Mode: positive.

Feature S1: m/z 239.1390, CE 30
strong (>30%): 84.081 [C5H10N+ (C7H9NO3 lost)] 89.060 133.086 148.112 [C10H14N+ (C2H5NO3 lost)] 175.123 [C11H15N2+ (CH2O2 + H2O lost)] 211.144 [C11H19N2O2+ (CO lost)] 239.138 [C12H19N2O3+ (precursor)]
medium (5-30%): 82.065 [C5H8N+ (C7H11NO3 lost)] 130.086 [C6H12NO2+ (C6H7NO lost)] 166.123 [C10H16NO+ (C2H3NO2 lost)] 193.134 [C11H17N2O+ (CH2O2 lost)] 226.854
ID: Tentative composition C12H19N2O3+. Likely class: Carboxylic acids and derivatives.
Structure candidates for C12H18N2O3 [M+H]+, most likely first: 2-amino-6-(2-formyl-5-methylpyrrol-1-yl)hexanoic acid, Cc1ccc(C=O)n1CCCCC(N)C(=O)O (in silico), p=0.19 | something else, p=0.81

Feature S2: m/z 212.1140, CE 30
strong (>30%): 212.114 [C8H14N5O2+ (precursor)]
medium (5-30%): 109.076 [C6H9N2+ (C2H5N3O2 lost)] 124.087 [C6H10N3+ (C2H4N2O2 lost)] 136.062 [C5H6N5+ (C3H8O2 lost)]
weak (<5%): 96.068 111.066 [C4H7N4+ (C4H7NO2 lost)] 112.062 137.070 [C5H7N5+•] 138.077 [C5H8N5+ (C3H6O2 lost)] 166.098 168.088 [C6H10N5O+ (C2H4O lost)] 170.092 [C7H12N3O2+ (CH2N2 lost)] 176.093 [C8H10N5+ (2 H2O lost)] 194.104 [C8H12N5O+ (H2O lost)]
ID: C8H14N5O2+; most likely C8H13N5O2 as [M+H]+. No structure assigned.

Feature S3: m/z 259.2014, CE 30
strong (>30%): 84.081 [C5H10N+ (C8H17NO3 lost)] 127.050 [C5H7N2O2+ (C8H20O lost)] 130.086 [C6H12NO2+ (C7H15NO lost)] 259.201 [C13H27N2O3+ (precursor)]
medium (5-30%): 109.051 118.061 126.077 142.086 [C7H12NO2+ (C6H15NO lost)] 196.169 [C12H22NO+ (CH5NO2 lost)] 226.849 226.853
weak (<5%): 110.054 127.081 231.077
ID: C13H27N2O3+; most likely C13H26N2O3 as [M+H]+. No structure assigned. Likely class: Carboxylic acids and derivatives.

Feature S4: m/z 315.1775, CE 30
strong (>30%): 315.178 [C12H23N6O4+ (precursor)]
medium (5-30%): 70.065 [C4H8N+] 112.087 [C5H10N3+] 115.087 [C5H11N2O+] 116.071 [C5H10NO2+ (C7H13N5O2 lost)] 175.119 [C6H15N4O2+ (C6H8N2O2 lost)] 200.114 [C7H14N5O2+ (C5H9NO2 lost)] 218.125 [C7H16N5O3+ (C5H7NO lost)] 226.850 239.103 255.145 [C11H19N4O3+ (CH4N2O lost)] 272.172 [C11H22N5O3+ (HNCO lost)] 298.151 [C12H20N5O4+ (NH3 lost)]
weak (<5%): 213.123 [C10H17N2O3+ (C2H6N4O lost)]
ID: C12H23N6O4+; most likely C12H22N6O4 as [M+H]+. No structure assigned. Likely class: Polypeptides.

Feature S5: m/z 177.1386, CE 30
strong (>30%): 94.065 [C6H8N+ (C5H9N lost)] 177.139 [C11H17N2+ (precursor)]
medium (5-30%): 84.081 [C5H10N+ (C6H7N lost)] 120.081 [C8H10N+ (C3H7N lost)] 134.096 [C9H12N+ (C2H5N lost)]
ID: Ion formula C11H17N2+; adduct and structure open.
Structure candidates, most likely first: N-Methylnicotinium, CN1CCCC1c1ccc[n+](C)c1 as [M]+, p=0.20 | Methylnicotine, Cc1ccc(C2CCCN2C)cn1 as [M+H]+, p=0.06 | something else, p=0.74

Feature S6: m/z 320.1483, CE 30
strong (>30%): 320.149 [C13H23KN5O2+ (precursor)]
medium (5-30%): 152.022 [C4H7KN3O+ (C9H16N2O lost)] 207.090 [C9H16KN2O+ (C4H7N3O lost)] 226.849
ID: Ion formula C13H23KN5O2+; adduct and structure open. This ion alone may not settle the call.

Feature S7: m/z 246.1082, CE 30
strong (>30%): 246.108 [C9H16N3O5+ (precursor)]
medium (5-30%): 70.065 [C4H8N+ (C5H8N2O5 lost)] 81.034 [C5H5O+ (C4H11N3O4 lost)] 84.081 [C5H10N+ (C4H6N2O5 lost)] 90.055 [C3H8NO2+ (C6H8N2O3 lost)] 113.047 114.066 [C4H8N3O+ (C5H8O4 lost)] 132.077 [C4H10N3O2+ (C5H6O3 lost)] 133.032 141.102 [C7H13N2O+ (C2H3NO4 lost)] 186.087 [C7H12N3O3+ (C2H4O2 lost)] 203.065 228.069 228.124
ID: Ion formula C9H16N3O5+; adduct and structure open. This ion alone may not settle the call.

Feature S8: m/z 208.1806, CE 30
strong (>30%): 70.065 [C4H8N+ (C8H14N2 lost)] 72.081 [C4H10N+ (C8H12N2 lost)] 119.016 120.081 [C8H10N+ (C4H12N2 lost)] 126.022 190.107 208.181 [C12H22N3+ (precursor)]
medium (5-30%): 55.054 [C4H7+ (C8H15N3 lost)] 84.081 [C5H10N+ (C7H12N2 lost)] 94.065 [C6H8N+ (C6H14N2 lost)] 96.081 [C6H10N+ (C6H12N2 lost)] 139.123 [C8H15N2+ (C4H7N lost)] 191.037 191.154 [C12H19N2+ (NH3 lost)]
ID: Ion formula C12H22N3+; adduct and structure open.

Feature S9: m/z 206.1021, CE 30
strong (>30%): 84.044 [C4H6NO+ (C4H10O4 lost)] 170.081 [C8H12NO3+ (2 H2O lost)] 206.102 [C8H16NO5+ (precursor)]
medium (5-30%): 58.065 [C3H8N+ (C5H8O5 lost)] 84.081 [C5H10N+ (C3H6O5 lost)] 85.028 [C4H5O2+ (C4H11NO3 lost)] 96.081 [C6H10N+ (C2H6O5 lost)] 124.076 [C7H10NO+ (CH6O4 lost)] 142.086 [C7H12NO2+ (CH2O2 + H2O lost)] 160.097 [C7H14NO3+ (CH2O2 lost)] 161.079 171.085 188.092 [C8H14NO4+ (H2O lost)]
weak (<5%): 160.076
ID: C8H16NO5+; most likely C8H15NO5 as [M+H]+. No structure assigned. Likely class: Carboxylic acids and derivatives.

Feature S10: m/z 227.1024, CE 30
strong (>30%): 70.065 [C4H8N+ pyrrolinium (proline/pyrrolidine immonium)] 84.044 [C4H6NO+ (C6H9NO3 lost)] 116.071 [C5H10NO2+ (C5H5NO2 lost)] 227.102 [C10H15N2O4+ (precursor)]
medium (5-30%): 84.081 [C5H10N+ (C5H5NO4 lost)] 181.097 [C9H13N2O2+ (CH2O2 lost)] 209.091 210.074
weak (<5%): 114.066 121.065 163.087 181.133 191.079
ID: Level 2: PyroGlu-Pro | C10H14N2O4 | [M+H]+ | O=C1CCC(C(=O)N2CCCC2C(=O)O)N1. Belongs to Organic acids and derivatives / Carboxylic acids and derivatives.

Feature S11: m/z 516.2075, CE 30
strong (>30%): 85.028 [C4H5O2+] 137.060 [C8H9O2+] 340.175 [C17H26NO6+ (C6H8O6 lost)] 516.207 [C23H34NO12+ (precursor)]
medium (5-30%): 60.081 [C3H10N+] 179.070 [C10H11O3+] 226.845 281.102 [C14H17O6+]
weak (<5%): 144.102 [C7H14NO2+] 226.849 226.852
ID: Tentative composition C23H34NO12+.

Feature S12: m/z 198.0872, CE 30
strong (>30%): 110.071 [C5H8N3+ histidine immonium] 152.082 [C7H10N3O+ (CH2O2 lost)] 156.077 [C6H10N3O2+ (C2H2O lost)] 198.087 [C8H12N3O3+ (precursor)]
medium (5-30%): 180.077 [C8H10N3O2+ (H2O lost)]
weak (<5%): 95.060 [C5H7N2+ (C3H5NO3 lost)]
ID: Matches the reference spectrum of N-Acetylhistidine. Formula C8H11N3O3, ion [M+H]+, structure CC(=O)NC(Cc1cnc[nH]1)C(=O)O. Isomers are not excluded. Compound class: Organic acids and derivatives / Carboxylic acids and derivatives.

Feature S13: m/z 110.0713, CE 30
strong (>30%): 110.071 [C5H8N3+ (precursor)]
medium (5-30%): 83.060 [C4H7N2+ (HCN lost)] 93.045 [C5H5N2+ (NH3 lost)]
weak (<5%): 56.050 [C3H6N+ (C2H2N2 lost)] 69.045 [C3H5N2+ (C2H3N lost)] 81.045 [C4H5N2+ (CH3N lost)] 82.053 82.065
ID: Ion formula C5H8N3+; adduct and structure open. May be an in-source fragment of S12.

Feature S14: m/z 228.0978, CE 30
strong (>30%): 70.065 110.071 [C5H8N3+ (C4H6O4 lost)] 156.077 [C6H10N3O2+ (C3H4O2 lost)] 182.092 [C8H12N3O2+ (CH2O2 lost)] 228.098 [C9H14N3O4+ (precursor)]
medium (5-30%): 132.065 210.087 [C9H12N3O3+ (H2O lost)]
weak (<5%): 95.060 [C5H7N2+ (C4H7NO4 lost)] 111.055 [C5H7N2O+ (C4H7NO3 lost)]
ID: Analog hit: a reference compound | CCC(=O)NC(Cc1c[nH]cn1)C(=O)O | [M+H]+ | delta +15.9949 | +O. That gives C9H13N3O4 ([M+H]+). Most simply an extra oxygen (hydroxylated or oxidized form), position undetermined. The link is tentative.

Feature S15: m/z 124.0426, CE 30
strong (>30%): 106.032 [C3H8NOS+ (H2O lost)] 124.043 [C3H10NO2S+ (precursor)]
medium (5-30%): 41.039 [C3H5+ (H5NO2S lost)] 44.049 [C2H6N+ (CH4O2S lost)] 63.985 83.060 107.016 [C3H7O2S+ (NH3 lost)]
weak (<5%): 42.034 [C2H4N+ (CH6O2S lost)] 43.054 [C3H7+ (H3NO2S lost)] 59.073 62.990 [CH3OS+ (C2H7NO lost)] 96.044 97.076 107.060
ID: C3H10NO2S+; most likely C3H9NO2S as [M+H]+. No structure assigned.
Structure candidates for C3H9NO2S [M+H]+, most likely first: 2-aminopropane-1-sulfinic acid, CC(N)CS(=O)O, p=0.13 | C=S(=O)(O)CCN, p=0.05 | something else, p=0.82

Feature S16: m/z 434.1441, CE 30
strong (>30%): 258.112 [C15H16NO3+ (C6H8O6 lost)] 434.144 [C21H24NO9+ (precursor)]
medium (5-30%): 85.028 [C4H5O2+] 108.044 [C6H6NO+] 137.059 [C8H9O2+] 169.985 226.849 243.089 316.982
weak (<5%): 122.060 226.842
ID: Tentative composition C21H24NO9+.

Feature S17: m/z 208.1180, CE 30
strong (>30%): 126.022 190.107 [C8H16NO4+ (H2O lost)] 208.118 [C8H18NO5+ (precursor)]
medium (5-30%): 55.054 [C4H7+ (C4H11NO5 lost)] 70.065 [C4H8N+ (C4H10O5 lost)] 72.081 [C4H10N+ (C4H8O5 lost)] 81.034 [C5H5O+ (C3H13NO4 lost)] 86.060 [C4H8NO+ (C4H10O4 lost)] 87.044 [C4H7O2+ (C4H11NO3 lost)] 98.060 [C5H8NO+ (C3H10O4 lost)] 120.081 142.086 [C7H12NO2+ (CH6O3 lost)] 172.097 [C8H14NO3+ (2 H2O lost)] 190.061
ID: C8H18NO5+; most likely C8H17NO5 as [M+H]+. No structure assigned.
Structure candidates for C8H17NO5 [M+H]+, most likely first: Miglitol, OCCN1CC(O)C(O)C(O)C1CO, p=0.10 | something else, p=0.90

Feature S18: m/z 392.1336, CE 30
strong (>30%): 121.065 [C8H9O+] 216.102 [C13H14NO2+ (C6H8O6 lost)] 392.133 [C19H22NO8+ (precursor)]
medium (5-30%): 96.044 [C5H6NO+] 113.060 [C6H9O2+]
weak (<5%): 93.070 226.845
ID: Tentative composition C19H22NO8+.

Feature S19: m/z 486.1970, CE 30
strong (>30%): 85.028 [C4H5O2+] 310.165 [C16H24NO5+ (C6H8O6 lost)] 486.196 [C22H32NO11+ (precursor)]
medium (5-30%): 54.022 60.081 [C3H10N+] 121.065 [C8H9O+] 149.060 [C9H9O2+] 251.091 [C13H15O5+]
weak (<5%): 141.018 [C6H5O4+] 144.102 [C7H14NO2+] 226.841 226.846 226.849 226.855
ID: C22H32NO11+; most likely C22H31NO11 as [M+H]+. No structure assigned.
Structure candidates for C22H31NO11 [M+H]+, most likely first: C[N+](C)(C)CC(CC(=O)[O-])OC(=O)CCc1cccc(OC2OC(C(=O)O)C(O)C(O)C2O)c1 (in silico), p=0.15 | C[N+](C)(C)CC(CC(=O)[O-])OC(=O)CCc1ccccc1OC1OC(C(=O)O)C(O)C(O)C1O (in silico), p=0.04 | something else, p=0.81

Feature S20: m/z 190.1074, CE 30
strong (>30%): 81.034 [C5H5O+ (C3H11NO3 lost)] 190.107 [C8H16NO4+ (precursor)]
medium (5-30%): 85.084 98.060 [C5H8NO+ (C3H8O3 lost)] 142.086 [C7H12NO2+ (CH4O2 lost)] 154.086 [C8H12NO2+ (2 H2O lost)] 172.097 [C8H14NO3+ (H2O lost)]
weak (<5%): 58.065 [C3H8N+ (C5H8O4 lost)] 74.060 [C3H8NO+ (C5H8O3 lost)] 83.049 [C5H7O+ (C3H9NO3 lost)] 84.081 [C5H10N+ (C3H6O4 lost)] 112.076 [C6H10NO+ (C2H6O3 lost)] 129.055 [C6H9O3+ (C2H7NO lost)] 130.105
ID: Ion formula C8H16NO4+; adduct and structure open.
